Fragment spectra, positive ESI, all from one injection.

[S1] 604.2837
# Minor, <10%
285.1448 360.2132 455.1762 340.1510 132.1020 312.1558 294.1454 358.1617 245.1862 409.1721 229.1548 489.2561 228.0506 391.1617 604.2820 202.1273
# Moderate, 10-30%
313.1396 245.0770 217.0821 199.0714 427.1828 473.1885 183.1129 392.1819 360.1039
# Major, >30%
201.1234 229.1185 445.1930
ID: Likely formula C25H41N5O12 ([M+H]+, ion C25H42N5O12+). Confidence 0.99. tR 174 s.
Assigned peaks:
- 132.1020 = C6H14NO2+
- 183.1129 = C9H15N2O2+
- 199.0714 = C8H11N2O4+
- 201.1234 = C9H17N2O3+
- 217.0821 = C8H13N2O5+
- 228.0506 = C9H10NO6+
- 229.1185 = C10H17N2O4+
- 229.1548 = C11H21N2O3+
- 245.0770 = C9H13N2O6+
- 245.1862 = C12H25N2O3+
- 285.1448 = C13H21N2O5+
- 294.1454 = C14H20N3O4+
- 312.1558 = C14H22N3O5+
- 313.1396 = C14H21N2O6+
- 340.1510 = C15H22N3O6+
- 358.1617 = C15H24N3O7+
- 360.1039 = C13H18N3O9+
- 360.2132 = C16H30N3O6+
- 392.1819 = C19H26N3O6+
- 427.1828 = C18H27N4O8+
- 445.1930 = C18H29N4O9+
- 455.1762 = C19H27N4O9+
- 473.1885 = C19H29N4O10+
- 489.2561 = C21H37N4O9+
- 604.2820 = C25H42N5O12+ (precursor)

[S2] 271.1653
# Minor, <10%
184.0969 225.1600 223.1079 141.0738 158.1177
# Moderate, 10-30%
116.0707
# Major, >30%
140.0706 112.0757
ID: Likely formula C13H22N2O4 ([M+H]+, ion C13H23N2O4+). Confidence 0.98. tR 174 s.
Assigned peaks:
- 112.0757 = C6H10NO+
- 116.0707 = C5H10NO2+
- 140.0706 = C7H10NO2+
- 184.0969 = C9H14NO3+ loss of C4H9NO
- 225.1600 = C12H21N2O2+ loss of CH2O2

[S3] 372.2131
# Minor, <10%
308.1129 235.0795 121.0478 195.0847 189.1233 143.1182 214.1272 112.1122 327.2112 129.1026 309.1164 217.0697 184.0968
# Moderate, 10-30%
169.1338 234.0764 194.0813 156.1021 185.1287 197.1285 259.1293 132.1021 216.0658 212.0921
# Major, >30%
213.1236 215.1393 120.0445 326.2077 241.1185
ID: Likely formula C17H29N3O6 ([M+H]+, ion C17H30N3O6+). Confidence 0.92. tR 185 s.
Assigned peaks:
- 112.1122 = C7H14N+
- 120.0445 = C7H6NO+
- 129.1026 = C6H13N2O+
- 132.1021 = C6H14NO2+
- 143.1182 = C7H15N2O+
- 156.1021 = C8H14NO2+
- 169.1338 = C9H17N2O+
- 185.1287 = C9H17N2O2+
- 189.1233 = C8H17N2O3+
- 194.0813 = C10H12NO3+
- 197.1285 = C10H17N2O2+
- 212.0921 = C10H14NO4+
- 213.1236 = C10H17N2O3+
- 215.1393 = C10H19N2O3+
- 241.1185 = C11H17N2O4+
- 259.1293 = C11H19N2O5+
- 326.2077 = C16H28N3O4+ loss of CH2O2

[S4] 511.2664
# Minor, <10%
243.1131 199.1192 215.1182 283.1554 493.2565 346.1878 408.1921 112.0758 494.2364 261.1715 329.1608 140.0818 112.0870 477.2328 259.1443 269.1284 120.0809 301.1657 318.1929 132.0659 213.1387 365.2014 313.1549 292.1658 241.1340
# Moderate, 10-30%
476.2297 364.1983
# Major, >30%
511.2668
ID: Likely formula C26H34N6O5 ([M+H]+, ion C26H35N6O5+). Confidence 0.99. tR 191 s.
Assigned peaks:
- 112.0758 = C6H10NO+
- 112.0870 = C5H10N3+
- 120.0809 = C8H10N+
- 132.0659 = C5H10NO3+
- 140.0818 = C6H10N3O+
- 199.1192 = C8H15N4O2+
- 213.1387 = C14H17N2+
- 215.1182 = C13H15N2O+
- 241.1340 = C15H17N2O+
- 243.1131 = C14H15N2O2+
- 259.1443 = C15H19N2O2+
- 261.1715 = C14H21N4O+
- 269.1284 = C16H17N2O2+
- 283.1554 = C16H19N4O+
- 292.1658 = C15H22N3O3+
- 301.1657 = C16H21N4O2+
- 313.1549 = C18H21N2O3+
- 318.1929 = C16H24N5O2+
- 329.1608 = C17H21N4O3+
- 346.1878 = C17H24N5O3+
- 364.1983 = C17H26N5O4+
- 408.1921 = C23H26N3O4+
- 476.2297 = C26H30N5O4+ loss of H2O + NH3
- 493.2565 = C26H33N6O4+ loss of H2O
- 511.2668 = C26H35N6O5+ (precursor)

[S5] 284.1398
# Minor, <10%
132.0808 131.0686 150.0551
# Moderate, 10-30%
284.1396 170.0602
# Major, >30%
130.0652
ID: Neutral formula C16H17N3O2 ([M+H]+); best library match cyclo(L-Trp-L-Pro), SMILES O=C1NC(Cc2c[nH]c3ccccc23)C(=O)N2CCCC12. tR 183 s.
Assigned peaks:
- 130.0652 = C9H8N+ indolylmethyl (quinolinium)
- 132.0808 = C9H10N+
- 170.0602 = C11H8NO+
- 284.1396 = C16H18N3O2+ (precursor)

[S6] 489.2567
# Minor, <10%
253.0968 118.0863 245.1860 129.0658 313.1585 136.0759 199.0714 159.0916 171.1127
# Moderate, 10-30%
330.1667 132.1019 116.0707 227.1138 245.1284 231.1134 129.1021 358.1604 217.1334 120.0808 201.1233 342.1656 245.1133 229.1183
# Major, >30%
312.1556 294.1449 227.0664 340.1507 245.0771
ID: Likely formula C21H36N4O9 ([M+H]+, ion C21H37N4O9+). Confidence 0.96. tR 168 s.
Assigned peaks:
- 116.0707 = C5H10NO2+
- 118.0863 = C5H12NO2+
- 120.0808 = C8H10N+
- 129.0658 = C5H9N2O2+
- 129.1021 = C6H13N2O+
- 132.1019 = C6H14NO2+
- 136.0759 = C8H10NO+
- 159.0916 = C10H11N2+
- 171.1127 = C8H15N2O2+
- 199.0714 = C8H11N2O4+
- 201.1233 = C9H17N2O3+
- 217.1334 = C13H17N2O+
- 227.0664 = C9H11N2O5+
- 227.1138 = C9H15N4O3+
- 229.1183 = C10H17N2O4+
- 231.1134 = C13H15N2O2+
- 245.0771 = C9H13N2O6+
- 245.1133 = C10H17N2O5+
- 245.1284 = C14H17N2O2+
- 245.1860 = C12H25N2O3+
- 253.0968 = C15H13N2O2+
- 294.1449 = C14H20N3O4+
- 312.1556 = C14H22N3O5+
- 330.1667 = C14H24N3O6+
- 340.1507 = C15H22N3O6+
- 342.1656 = C15H24N3O6+
- 358.1604 = C15H24N3O7+

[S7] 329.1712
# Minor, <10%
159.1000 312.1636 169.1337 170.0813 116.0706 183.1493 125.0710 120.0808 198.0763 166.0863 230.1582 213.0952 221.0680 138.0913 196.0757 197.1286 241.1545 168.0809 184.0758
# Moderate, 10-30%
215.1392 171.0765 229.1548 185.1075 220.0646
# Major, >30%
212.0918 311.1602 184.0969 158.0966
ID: Likely formula C15H24N2O6 ([M+H]+, ion C15H25N2O6+). Confidence 0.99. tR 161 s.
Assigned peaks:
- 116.0706 = C5H10NO2+
- 120.0808 = C8H10N+
- 125.0710 = C6H9N2O+
- 138.0913 = C8H12NO+
- 158.0966 = C11H12N+
- 166.0863 = C9H12NO2+
- 168.0809 = C12H10N+
- 169.1337 = C9H17N2O+
- 170.0813 = C8H12NO3+
- 171.0765 = C7H11N2O3+
- 183.1493 = C10H19N2O+
- 184.0969 = C9H14NO3+
- 185.1075 = C12H13N2+
- 196.0757 = C13H10NO+
- 197.1286 = C10H17N2O2+
- 198.0763 = C9H12NO4+
- 212.0918 = C10H14NO4+
- 215.1392 = C10H19N2O3+
- 229.1548 = C11H21N2O3+
- 241.1545 = C12H21N2O3+ loss of C3H4O3
- 311.1602 = C15H23N2O5+ loss of H2O

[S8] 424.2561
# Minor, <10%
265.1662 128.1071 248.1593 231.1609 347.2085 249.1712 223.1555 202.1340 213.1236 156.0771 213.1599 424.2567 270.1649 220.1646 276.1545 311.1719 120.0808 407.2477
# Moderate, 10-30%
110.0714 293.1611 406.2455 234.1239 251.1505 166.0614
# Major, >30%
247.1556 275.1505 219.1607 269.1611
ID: Likely formula C20H33N5O5 ([M+H]+, ion C20H34N5O5+). Confidence 0.95. tR 179 s.
Assigned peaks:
- 110.0714 = C5H8N3+
- 128.1071 = C7H14NO+
- 156.0771 = C6H10N3O2+
- 166.0614 = C7H8N3O2+
- 202.1340 = C12H16N3+
- 213.1236 = C10H17N2O3+
- 219.1607 = C12H19N4+
- 223.1555 = C11H19N4O+
- 231.1609 = C13H19N4+
- 234.1239 = C12H16N3O2+
- 247.1556 = C13H19N4O+
- 249.1712 = C13H21N4O+
- 251.1505 = C12H19N4O2+
- 265.1662 = C13H21N4O2+
- 269.1611 = C12H21N4O3+
- 275.1505 = C14H19N4O2+
- 293.1611 = C14H21N4O3+
- 347.2085 = C18H27N4O3+ loss of C2H7NO2
- 406.2455 = C20H32N5O4+ loss of H2O
- 424.2567 = C20H34N5O5+ (precursor)

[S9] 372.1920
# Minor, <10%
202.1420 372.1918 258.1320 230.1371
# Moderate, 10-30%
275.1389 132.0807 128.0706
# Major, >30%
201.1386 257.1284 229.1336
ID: Likely formula C20H25N3O4 ([M+H]+, ion C20H26N3O4+). Confidence 0.98. tR 166 s.
Assigned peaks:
- 128.0706 = C6H10NO2+
- 132.0807 = C9H10N+
- 201.1386 = C13H17N2+
- 229.1336 = C14H17N2O+
- 257.1284 = C15H17N2O2+
- 275.1389 = C15H19N2O3+ loss of C5H7NO
- 372.1918 = C20H26N3O4+ (precursor)

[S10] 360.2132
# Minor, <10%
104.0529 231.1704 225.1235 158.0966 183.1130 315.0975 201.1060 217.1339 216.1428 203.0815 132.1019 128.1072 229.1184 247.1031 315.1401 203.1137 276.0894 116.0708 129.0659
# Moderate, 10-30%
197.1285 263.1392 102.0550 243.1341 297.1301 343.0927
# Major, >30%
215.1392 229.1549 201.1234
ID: Likely formula C16H29N3O6 ([M+H]+, ion C16H30N3O6+). Confidence 0.97. tR 136 s.
Assigned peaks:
- 102.0550 = C4H8NO2+
- 128.1072 = C7H14NO+
- 132.1019 = C6H14NO2+
- 158.0966 = C11H12N+
- 183.1130 = C9H15N2O2+
- 197.1285 = C10H17N2O2+
- 201.1234 = C9H17N2O3+
- 215.1392 = C10H19N2O3+
- 217.1339 = C13H17N2O+
- 225.1235 = C11H17N2O3+
- 229.1184 = C10H17N2O4+
- 229.1549 = C11H21N2O3+
- 231.1704 = C11H23N2O3+
- 243.1341 = C11H19N2O4+
- 263.1392 = C14H19N2O3+ loss of C2H11NO3

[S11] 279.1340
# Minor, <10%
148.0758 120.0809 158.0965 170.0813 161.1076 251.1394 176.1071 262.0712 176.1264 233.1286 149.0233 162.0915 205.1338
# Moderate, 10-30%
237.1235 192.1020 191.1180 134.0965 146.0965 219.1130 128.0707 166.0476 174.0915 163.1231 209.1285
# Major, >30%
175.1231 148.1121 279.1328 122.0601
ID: Best ion formula, uncertain: C14H19N2O4+. Confidence 0.82. tR 139 s.
Assigned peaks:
- 120.0809 = C8H10N+
- 122.0601 = C7H8NO+
- 128.0707 = C6H10NO2+
- 134.0965 = C9H12N+
- 146.0965 = C10H12N+
- 148.0758 = C9H10NO+
- 148.1121 = C10H14N+
- 149.0233 = C8H5O3+
- 158.0965 = C11H12N+
- 161.1076 = C10H13N2+
- 162.0915 = C10H12NO+
- 163.1231 = C10H15N2+
- 170.0813 = C8H12NO3+
- 174.0915 = C11H12NO+
- 175.1231 = C11H15N2+
- 176.1071 = C11H14NO+
- 191.1180 = C11H15N2O+ loss of C3H4O3
- 192.1020 = C11H14NO2+ loss of C3H5NO2
- 205.1338 = C12H17N2O+ loss of C2H2O3
- 209.1285 = C11H17N2O2+ loss of C3H2O2
- 219.1130 = C12H15N2O2+ loss of C2H4O2
- 233.1286 = C13H17N2O2+ loss of CH2O2
- 237.1235 = C12H17N2O3+ loss of C2H2O
- 251.1394 = C13H19N2O3+ loss of CO
- 279.1328 = C14H19N2O4+ (precursor)

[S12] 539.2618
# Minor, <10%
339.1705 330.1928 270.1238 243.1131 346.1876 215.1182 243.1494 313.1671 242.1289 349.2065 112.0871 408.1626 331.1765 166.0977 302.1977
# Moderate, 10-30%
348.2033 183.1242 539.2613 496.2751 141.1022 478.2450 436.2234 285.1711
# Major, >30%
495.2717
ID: Likely formula C27H34N6O6 ([M+H]+, ion C27H35N6O6+). Confidence 0.95. tR 212 s.
Assigned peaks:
- 141.1022 = C7H13N2O+
- 183.1242 = C8H15N4O+
- 215.1182 = C13H15N2O+
- 242.1289 = C14H16N3O+
- 243.1131 = C14H15N2O2+
- 243.1494 = C15H19N2O+
- 270.1238 = C15H16N3O2+
- 285.1711 = C16H21N4O+
- 330.1928 = C17H24N5O2+
- 339.1705 = C20H23N2O3+
- 346.1876 = C17H24N5O3+
- 348.2033 = C17H26N5O3+
- 436.2234 = C25H30N3O4+
- 478.2450 = C26H32N5O4+ loss of CH3NO2
- 495.2717 = C26H35N6O4+ loss of CO2
- 539.2613 = C27H35N6O6+ (precursor)

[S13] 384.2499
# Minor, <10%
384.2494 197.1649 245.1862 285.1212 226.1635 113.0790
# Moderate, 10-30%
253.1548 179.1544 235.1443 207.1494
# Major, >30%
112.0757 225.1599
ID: Likely formula C19H33N3O5 ([M+H]+, ion C19H34N3O5+). Confidence 0.99. tR 194 s.
Assigned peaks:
- 112.0757 = C6H10NO+
- 179.1544 = C11H19N2+
- 197.1649 = C11H21N2O+
- 207.1494 = C12H19N2O+
- 225.1599 = C12H21N2O2+
- 235.1443 = C13H19N2O2+
- 245.1862 = C12H25N2O3+
- 253.1548 = C13H21N2O3+
- 384.2494 = C19H34N3O5+ (precursor)

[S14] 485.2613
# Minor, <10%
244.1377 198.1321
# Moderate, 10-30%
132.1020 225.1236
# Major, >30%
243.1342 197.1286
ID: The ion is C22H37N4O8+. Confidence 0.98. tR 131 s.
Assigned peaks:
- 132.1020 = C6H14NO2+
- 197.1286 = C10H17N2O2+
- 225.1236 = C11H17N2O3+
- 243.1342 = C11H19N2O4+

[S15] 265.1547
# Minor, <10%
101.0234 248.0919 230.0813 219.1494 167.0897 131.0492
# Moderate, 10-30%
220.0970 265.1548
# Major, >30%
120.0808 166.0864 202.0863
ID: Likely formula C14H20N2O3 ([M+H]+, ion C14H21N2O3+). Confidence 0.98. tR 163 s.
Assigned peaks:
- 101.0234 = C4H5O3+
- 120.0808 = C8H10N+
- 166.0864 = C9H12NO2+ loss of C5H9NO
- 202.0863 = C12H12NO2+ loss of C2H9NO
- 219.1494 = C13H19N2O+ loss of CH2O2
- 220.0970 = C12H14NO3+ loss of C2H7N
- 265.1548 = C14H21N2O3+ (precursor)
Ranked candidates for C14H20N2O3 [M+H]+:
- 0.14 Valylphenylalanine, CC(C)C(N)C(=O)NC(Cc1ccccc1)C(=O)O
- 0.04 2-(5-aminopentanoylamino)-3-phenylpropanoic acid, NCCCCC(=O)NC(Cc1ccccc1)C(=O)O
- 0.82 other

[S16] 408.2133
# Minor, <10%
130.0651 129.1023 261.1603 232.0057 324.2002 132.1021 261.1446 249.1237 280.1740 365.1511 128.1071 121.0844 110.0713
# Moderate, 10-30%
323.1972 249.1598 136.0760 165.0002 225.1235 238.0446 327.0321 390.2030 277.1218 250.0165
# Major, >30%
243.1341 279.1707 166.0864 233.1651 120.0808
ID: Likely formula C20H29N3O6 ([M+H]+, ion C20H30N3O6+). Confidence 0.96. tR 185 s.
Assigned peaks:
- 110.0713 = C5H8N3+
- 120.0808 = C8H10N+
- 128.1071 = C7H14NO+
- 129.1023 = C6H13N2O+
- 130.0651 = C9H8N+
- 132.1021 = C6H14NO2+
- 136.0760 = C8H10NO+
- 166.0864 = C9H12NO2+
- 225.1235 = C11H17N2O3+
- 233.1651 = C14H21N2O+
- 243.1341 = C11H19N2O4+
- 249.1237 = C13H17N2O3+
- 249.1598 = C14H21N2O2+
- 261.1446 = C11H21N2O5+
- 261.1603 = C15H21N2O2+
- 277.1218 = C19H17O2+
- 279.1707 = C15H23N2O3+
- 323.1972 = C17H27N2O4+ loss of C3H3NO2
- 390.2030 = C20H28N3O5+ loss of H2O

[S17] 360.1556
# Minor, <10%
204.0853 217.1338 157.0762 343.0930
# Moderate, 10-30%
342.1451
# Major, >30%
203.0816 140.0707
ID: Best ion formula, uncertain: C18H22N3O5+. Confidence 0.64. tR 132 s.
Assigned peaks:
- 140.0707 = C7H10NO2+
- 157.0762 = C10H9N2+
- 203.0816 = C11H11N2O2+
- 217.1338 = C13H17N2O+
- 342.1451 = C18H20N3O4+ loss of H2O

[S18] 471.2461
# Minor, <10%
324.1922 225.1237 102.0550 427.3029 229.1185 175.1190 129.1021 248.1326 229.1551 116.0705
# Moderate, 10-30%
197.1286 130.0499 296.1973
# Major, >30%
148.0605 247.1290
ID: Likely formula C21H34N4O8 ([M+H]+, ion C21H35N4O8+). Likely class: Polypeptides. Confidence 0.97. tR 145 s.
Assigned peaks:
- 102.0550 = C4H8NO2+
- 130.0499 = C5H8NO3+
- 148.0605 = C5H10NO4+
- 175.1190 = C6H15N4O2+
- 197.1286 = C10H17N2O2+
- 225.1237 = C11H17N2O3+
- 229.1185 = C10H17N2O4+
- 247.1290 = C10H19N2O5+
- 296.1973 = C15H26N3O3+
- 324.1922 = C16H26N3O4+

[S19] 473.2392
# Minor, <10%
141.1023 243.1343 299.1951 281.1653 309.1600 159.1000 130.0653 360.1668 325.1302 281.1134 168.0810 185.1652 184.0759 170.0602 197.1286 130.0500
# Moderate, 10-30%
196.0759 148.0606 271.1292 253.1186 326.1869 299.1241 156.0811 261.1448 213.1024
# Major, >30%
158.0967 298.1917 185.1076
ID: Likely formula C24H32N4O6 ([M+H]+, ion C24H33N4O6+). Confidence 0.98. tR 180 s.
Assigned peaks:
- 130.0653 = C9H8N+
- 141.1023 = C7H13N2O+
- 148.0606 = C5H10NO4+
- 156.0811 = C11H10N+
- 158.0967 = C11H12N+
- 168.0810 = C12H10N+
- 184.0759 = C12H10NO+
- 185.1076 = C12H13N2+
- 185.1652 = C10H21N2O+
- 196.0759 = C13H10NO+
- 213.1024 = C13H13N2O+
- 243.1343 = C11H19N2O4+
- 253.1186 = C12H17N2O4+
- 261.1448 = C11H21N2O5+
- 271.1292 = C12H19N2O5+
- 281.1134 = C13H17N2O5+
- 281.1653 = C18H21N2O+
- 298.1917 = C18H24N3O+
- 299.1241 = C13H19N2O6+
- 309.1600 = C19H21N2O2+
- 325.1302 = C17H17N4O3+
- 326.1869 = C19H24N3O2+

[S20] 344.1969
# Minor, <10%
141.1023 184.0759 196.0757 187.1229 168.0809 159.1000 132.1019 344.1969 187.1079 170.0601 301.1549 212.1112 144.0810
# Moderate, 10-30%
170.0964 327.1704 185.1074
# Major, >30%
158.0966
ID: Likely formula C19H25N3O3 ([M+H]+, ion C19H26N3O3+). Likely class: Carboxylic acids and derivatives. Confidence 1.00. tR 208 s.
Assigned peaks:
- 132.1019 = C6H14NO2+
- 141.1023 = C7H13N2O+
- 158.0966 = C11H12N+
- 168.0809 = C12H10N+
- 170.0601 = C11H8NO+
- 170.0964 = C12H12N+
- 184.0759 = C12H10NO+
- 185.1074 = C12H13N2+
- 187.1079 = C8H15N2O3+
- 187.1229 = C12H15N2+
- 196.0757 = C13H10NO+
- 327.1704 = C19H23N2O3+ loss of NH3
- 344.1969 = C19H26N3O3+ (precursor)
Ranked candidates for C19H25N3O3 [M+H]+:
- 0.11 CCC(C)C(NC(=O)C1Cc2c([nH]c3ccccc23)C(C)N1)C(=O)O (in silico)
- 0.03 CC(C)CC(NC(=O)C1Cc2c([nH]c3ccccc23)C(C)N1)C(=O)O (in silico)
- 0.86 other

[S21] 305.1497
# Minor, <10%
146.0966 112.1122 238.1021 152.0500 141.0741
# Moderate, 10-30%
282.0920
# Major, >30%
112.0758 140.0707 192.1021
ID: Likely formula C16H20N2O4 ([M+H]+, ion C16H21N2O4+). Confidence 0.99. tR 192 s.
Assigned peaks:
- 112.0758 = C6H10NO+
- 112.1122 = C7H14N+
- 140.0707 = C7H10NO2+
- 146.0966 = C10H12N+
- 152.0500 = C11H6N+
- 192.1021 = C11H14NO2+
Ranked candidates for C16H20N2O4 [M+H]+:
- 0.28 CC(=O)N1CCCC1C(=O)NC(Cc1ccccc1)C(=O)O
- 0.06 CC(=O)NC(Cc1ccccc1)C(=O)N1CCCC1C(=O)O
- 0.66 other

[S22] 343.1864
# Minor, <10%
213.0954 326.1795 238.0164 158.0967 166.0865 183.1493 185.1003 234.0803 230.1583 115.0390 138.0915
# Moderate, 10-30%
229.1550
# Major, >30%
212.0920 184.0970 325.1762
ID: Likely formula C16H26N2O6 ([M+H]+, ion C16H27N2O6+). Confidence 0.99. tR 192 s.
Assigned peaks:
- 158.0967 = C11H12N+
- 184.0970 = C9H14NO3+
- 212.0920 = C10H14NO4+
- 229.1550 = C11H21N2O3+
- 325.1762 = C16H25N2O5+ loss of H2O
Ranked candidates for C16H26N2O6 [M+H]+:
- 0.07 CCC(C)C(NC(=O)C1CCCN1C(=O)CCCC(=O)O)C(=O)O (in silico)
- 0.05 CC(C)CC(NC(=O)C1CCCN1C(=O)CCCC(=O)O)C(=O)O (in silico)
- 0.88 other

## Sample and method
Sample origin: Chitinophaga sp. YR627
Instrument: Q Exactive
Method: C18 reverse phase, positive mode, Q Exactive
Strain: Chitinophaga sp. YR627
Extract: methanol-water (1:1)
Material: culture supernatant
Medium: R2A
Title: Populus trees 153 microbial isolates
